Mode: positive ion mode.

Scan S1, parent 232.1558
85.0284 ... 24 [C4H5O2+ loss of C7H17NO2], 87.1013 ... 4, 132.1027 ... 5 [C6H14NO2+ loss of C5H8O2], 144.1043 ... 3, 145.1086 ... 5, 173.0838 ... 19, 174.0840 ... 4, 175.0387 ... 3, 176.7829 ... 6, 214.8660 ... 3, 216.1490 ... 2, 226.0290 ... 3, 232.1553 ... 100 [C11H22NO4+ (precursor)]
Assignment: Fragments are those of a acylcarnitine. Mass fits CAR 4:0, C11H21NO4, as [M+H]+. Branching and the place of the chain on the backbone are not determined. RT = 1.2 min

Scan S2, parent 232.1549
85.0287 ... 47 [C4H5O2+ loss of C7H17NO2], 86.0312 ... 3, 134.0829 ... 3 [C5H12NO3+ loss of C6H10O], 137.0641 ... 4, 144.1004 ... 3, 145.1024 ... 3, 148.0535 ... 3, 173.0805 ... 23, 185.0994 ... 4, 186.9694 ... 4, 196.0658 ... 4, 200.1511 ... 2, 208.9714 ... 3, 232.1553 ... 100 [C11H22NO4+ (precursor)]
Assignment: Composition C11H22NO4+; not identified further. Confidence 0.99. RT = 1.4 min

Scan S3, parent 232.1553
85.0295 ... 28 [C4H5O2+ loss of C7H17NO2], 114.0026 ... 2, 124.0341 ... 2, 129.0774 ... 1, 130.0600 ... 3, 131.0964 ... 1, 133.0670 ... 2 [C9H9O+ loss of C2H13NO3], 173.0821 ... 5 [C8H13O4+ loss of C3H9N], 175.0270 ... 2, 180.9784 ... 2, 185.0675 ... 2, 190.9759 ... 1, 208.9748 ... 1, 232.1558 ... 100 [C11H22NO4+ (precursor)]
Assignment: Composition C11H22NO4+; not identified further. Confidence 0.91. RT = 1.5 min

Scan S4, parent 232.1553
85.0286 ... 26 [C4H5O2+ loss of C7H17NO2], 144.1038 ... 4 [C7H14NO2+ loss of C4H8O2], 173.0840 ... 13, 211.0163 ... 1, 232.1549 ... 100 [C11H22NO4+ (precursor)]
Assignment: Lipid CAR 4:0 (C11H21NO4, [M+H]+), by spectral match. Branching and the place of the chain on the backbone are not determined. (acylcarnitine). RT = 1.6 min

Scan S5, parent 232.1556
85.0295 ... 16 [C4H5O2+ loss of C7H17NO2], 144.0997 ... 1, 173.0819 ... 6 [C8H13O4+ loss of C3H9N], 174.0869 ... 1, 232.1552 ... 100 [C11H22NO4+ (precursor)]
Assignment: CAR 4:0, C11H21NO4, [M+H]+ (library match). Class: acylcarnitine. RT = 1.6 min

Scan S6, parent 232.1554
85.0298 ... 37 [C4H5O2+ loss of C7H17NO2], 144.1051 ... 4, 173.0822 ... 13 [C8H13O4+ loss of C3H9N], 214.8904 ... 2, 232.1555 ... 100 [C11H22NO4+ (precursor)]
Assignment: [M+H]+ of CAR 4:0, C11H21NO4; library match, given at the level the spectrum supports. Class: acylcarnitine. RT = 1.7 min

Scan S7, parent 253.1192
120.0835 ... 20, 127.0021 ... 8, 131.0560 ... 7, 148.1118 ... 5 [C10H14N+ loss of C2H3NO4], 166.0509 ... 5 [C8H8NO3+ loss of C4H9NO], 166.0879 ... 100 [C9H12NO2+ loss of C3H5NO2], 167.0906 ... 7, 185.0122 ... 5, 191.1192 ... 5 [C11H15N2O+ loss of CH2O3], 207.1145 ... 37 [C11H15N2O2+ loss of CH2O2], 235.1107 ... 5 [C12H15N2O3+ loss of H2O], 243.1461 ... 5, 253.1198 ... 95 [C12H17N2O4+ (precursor)]
Assignment: C12H17N2O4+; most likely C12H16N2O4 as [M+H]+. No structure assigned. Class: Carboxylic acids and derivatives. Confidence 0.98. RT = 1.8 min.
Chance of each structure for C12H16N2O4 [M+H]+: Ser-phe, NC(CO)C(=O)NC(Cc1ccccc1)C(=O)O: 0.13; other: 0.87

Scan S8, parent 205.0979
97.9958 ... 4, 117.0592 ... 5, 118.0671 ... 12 [C8H8N+ loss of C3H5NO2], 132.0817 ... 4 [C9H10N+ loss of C2H3NO2], 144.0809 ... 16 [C10H10N+ loss of CH3NO2], 145.0856 ... 4, 146.0621 ... 23 [C9H8NO+ loss of C2H5NO], 147.0635 ... 7, 159.0928 ... 7 [C10H11N2+ loss of CH2O2], 170.0618 ... 5 [C11H8NO+ loss of H2O + NH3], 188.0715 ... 100 [C11H10NO2+ loss of NH3], 189.0764 ... 8, 205.0967 ... 19 [C11H13N2O2+ (precursor)]
Assignment: [M+H]+ of C11H12N2O2. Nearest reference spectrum Tryptophan, NC(Cc1c[nH]c2ccccc12)C(=O)O; the fit is partial, so an isomer is as likely. The isomer O=C(O)CNCc1c[nH]c2ccccc12 fits about as well. (Organoheterocyclic compounds > Indoles and derivatives). RT = 1.8 min

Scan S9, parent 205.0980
115.0554 ... 5, 118.0623 ... 7, 144.0809 ... 7 [C10H10N+ loss of CH3NO2], 146.0616 ... 26 [C9H8NO+ loss of C2H5NO], 159.0937 ... 6 [C10H11N2+ loss of CH2O2], 188.0711 ... 100 [C11H10NO2+ loss of NH3], 189.0741 ... 10, 205.0986 ... 17 [C11H13N2O2+ (precursor)]
Assignment: Neutral formula C11H12N2O2 ([M+H]+); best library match Tryptophan, SMILES [nH]1cc(CC(N)C(=O)O)c2ccccc12. Could also be O=C(O)CNCc1c[nH]c2ccccc12. Compound class: Organoheterocyclic compounds / Indoles and derivatives. RT = 1.9 min

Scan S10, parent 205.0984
118.0669 ... 5 [C8H8N+ loss of C3H5NO2], 143.0752 ... 5, 144.0827 ... 7 [C10H10N+ loss of CH3NO2], 146.0612 ... 33 [C9H8NO+ loss of C2H5NO], 159.0932 ... 8 [C10H11N2+ loss of CH2O2], 170.0624 ... 7 [C11H8NO+ loss of H2O + NH3], 188.0706 ... 100 [C11H10NO2+ loss of NH3], 189.0765 ... 12, 205.0986 ... 17 [C11H13N2O2+ (precursor)]
Assignment: C11H12N2O2, seen as [M+H]+. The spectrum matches Tryptophan, C(=O)(O)C(N)Cc1c[nH]c2ccccc12 (MSI level 2). The spectrum does not separate it from O=C(O)CNCc1c[nH]c2ccccc12. Class: Organoheterocyclic compounds / Indoles and derivatives. RT = 2.0 min

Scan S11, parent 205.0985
117.0613 ... 5, 118.0662 ... 14 [C8H8N+ loss of C3H5NO2], 132.0844 ... 4, 143.0685 ... 4, 144.0807 ... 12 [C10H10N+ loss of CH3NO2], 146.0614 ... 26 [C9H8NO+ loss of C2H5NO], 147.0637 ... 6, 159.0960 ... 5, 188.0712 ... 100 [C11H10NO2+ loss of NH3], 189.0768 ... 10, 205.0977 ... 18 [C11H13N2O2+ (precursor)]
Assignment: Neutral formula C11H12N2O2 ([M+H]+); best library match Tryptophan, SMILES NC(Cc1c[nH]c2ccccc12)C(=O)O. Ambiguous: O=C(O)CNCc1c[nH]c2ccccc12 fits too. (Organoheterocyclic compounds > Indoles and derivatives). RT = 2.1 min

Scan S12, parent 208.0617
162.0561 ... 100 [C9H8NO2+ loss of CH2O2], 163.0605 ... 8, 190.0505 ... 35 [C10H8NO3+ loss of H2O], 191.0535 ... 7, 208.0614 ... 50 [C10H10NO4+ (precursor)]
Assignment: C10H10NO4+; most likely C10H9NO4 as [M+H]+. No structure assigned. Confidence 0.98. RT = 2.8 min.
Chance of each structure for C10H9NO4 [M+H]+: 2-(6-hydroxy-2-oxo-1,3-dihydroindol-3-yl)acetic acid, O=C(O)CC1C(=O)Nc2cc(O)ccc21: 0.08; 2-(7-hydroxy-2-oxo-1,3-dihydroindol-3-yl)acetic acid, O=C(O)CC1C(=O)Nc2c(O)cccc21: 0.07; 2-(5-hydroxy-2-oxo-1,3-dihydroindol-3-yl)acetic acid, O=C(O)CC1C(=O)Nc2ccc(O)cc21 (in silico): 0.05; other: 0.80

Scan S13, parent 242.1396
97.0758 ... 7, 101.0819 ... 4, 109.1006 ... 5 [C8H13+ loss of C4H7NO4], 140.0723 ... 12 [C7H10NO2+ loss of C5H10O2], 140.1089 ... 6 [C8H14NO+ loss of C4H6O3], 154.0875 ... 8 [C8H12NO2+ loss of C4H8O2], 154.1164 ... 9, 190.0968 ... 7, 196.1012 ... 9, 196.1360 ... 100 [C11H18NO2+ loss of CH2O2], 197.1439 ... 14
Assignment: C12H20NO4+; most likely C12H19NO4 as [M+H]+. No structure assigned. Confidence 0.91. RT = 4.8 min

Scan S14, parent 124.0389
80.0505 ... 8 [C5H6N+ loss of CO2], 106.0297 ... 13 [C6H4NO+ loss of H2O], 107.0713 ... 12, 124.0395 ... 100 [C6H6NO2+ (precursor)]
Assignment: C6H6NO2+; most likely C6H5NO2 as [M+H]+. No structure assigned. Confidence 0.92. RT = 5.2 min.
Chance of each structure for C6H5NO2 [M+H]+: nicotinic acid, O=C(O)c1cccnc1: 0.38; Isonicotinic acid, O=C(O)c1ccncc1: 0.12; 2-hydroxy-4-iminocyclohexa-2,5-dien-1-one, N=C1C=CC(=O)C(O)=C1: 0.04; other: 0.46

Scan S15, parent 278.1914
91.0556 ... 5 [C7H7+ loss of C13H17N], 105.0720 ... 5, 117.0711 ... 8 [C9H9+ loss of C11H15N], 155.0859 ... 3 [C12H11+ loss of C8H13N], 178.0800 ... 5, 179.0861 ... 4 [C14H11+ loss of C6H13N], 191.0867 ... 10 [C15H11+ loss of C5H13N], 203.0861 ... 4, 204.0962 ... 4, 205.1033 ... 6 [C16H13+ loss of C4H11N], 218.1095 ... 5, 233.1329 ... 19 [C18H17+ loss of C2H7N], 234.1362 ... 5, 278.1917 ... 100 [C20H24N+ (precursor)]
Assignment: Composition C20H24N+; not identified further. Class: Dibenzocycloheptenes. Confidence 1.00. RT = 5.7 min

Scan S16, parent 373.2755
145.1008 ... 15, 159.1190 ... 8 [C12H15+], 171.1205 ... 7, 173.1366 ... 10, 181.1250 ... 6 [C11H17O2+ loss of C13H20O], 195.1376 ... 6, 199.1453 ... 6, 213.1643 ... 9 [C16H21+ loss of C8H16O3], 261.1877 ... 5 [C17H25O2+ loss of C7H12O], 337.2453 ... 6, 355.2187 ... 7, 355.2635 ... 100 [C24H35O2+ loss of H2O], 356.2682 ... 20, 373.2733 ... 98 [C24H37O3+ (precursor)]
Assignment: Composition C24H37O3+; not identified further. Class: Steroids and steroid derivatives. Confidence 0.94. RT = 6.0 min

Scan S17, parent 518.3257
125.0012 ... 10 [C2H6O4P+], 184.0745 ... 100 [C5H15NO4P+], 185.0787 ... 6, 518.3253 ... 38 [C26H49NO7P+ (precursor)]
Assignment: [M+H]+ of LPC 18:3, C26H48NO7P (rule-based lipid annotation). Double-bond position and branching are not determined. RT = 7.5 min

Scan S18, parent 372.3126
85.0295 ... 27 [C4H5O2+], 86.0319 ... 4, 87.0260 ... 2, 99.1189 ... 2, 104.1121 ... 2, 111.1179 ... 2 [C8H15+], 129.0588 ... 2, 144.1067 ... 5, 184.0731 ... 2, 211.2027 ... 2, 211.7698 ... 2, 310.1680 ... 2, 313.2372 ... 6 [C18H33O4+ loss of C3H9N], 372.3124 ... 100 [C21H42NO4+ (precursor)]
Assignment: Composition C21H42NO4+; not identified further. Class: Fatty Acyls. Confidence 0.98. RT = 7.7 min

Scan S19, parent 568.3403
125.0014 ... 8 [C2H6O4P+], 184.0743 ... 100 [C5H15NO4P+], 185.0765 ... 7, 385.2744 ... 6, 566.3238 ... 7, 568.3406 ... 47 [C30H51NO7P+ (precursor)]
Assignment: Composition C30H51NO7P+; not identified further. Class: Glycerophospholipids. Confidence 0.99. RT = 7.9 min

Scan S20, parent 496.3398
104.1063 ... 6, 124.0172 ... 7 [C2H7NO3P+], 155.0158 ... 8, 184.0738 ... 51 [C5H15NO4P+], 201.1672 ... 7, 321.3354 ... 10, 324.3334 ... 7, 355.3233 ... 34 [C22H43O3+ loss of C2H8NO4P], 356.3257 ... 19, 435.2911 ... 7 [C22H44O6P+ loss of C2H7NO], 439.3577 ... 14, 478.3300 ... 14 [C24H49NO6P+ loss of H2O], 493.3495 ... 16, 496.3388 ... 100 [C24H51NO7P+ (precursor)]
Assignment: Ion formula probably C24H51NO7P+. Class: Glycerophospholipids. Confidence 0.84. RT = 9.4 min

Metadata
Source: Mus musculus
Mass spectrometer: Bruker impact HD (Q-TOF)
Time: embryonic day 17.5
Material: colon
Data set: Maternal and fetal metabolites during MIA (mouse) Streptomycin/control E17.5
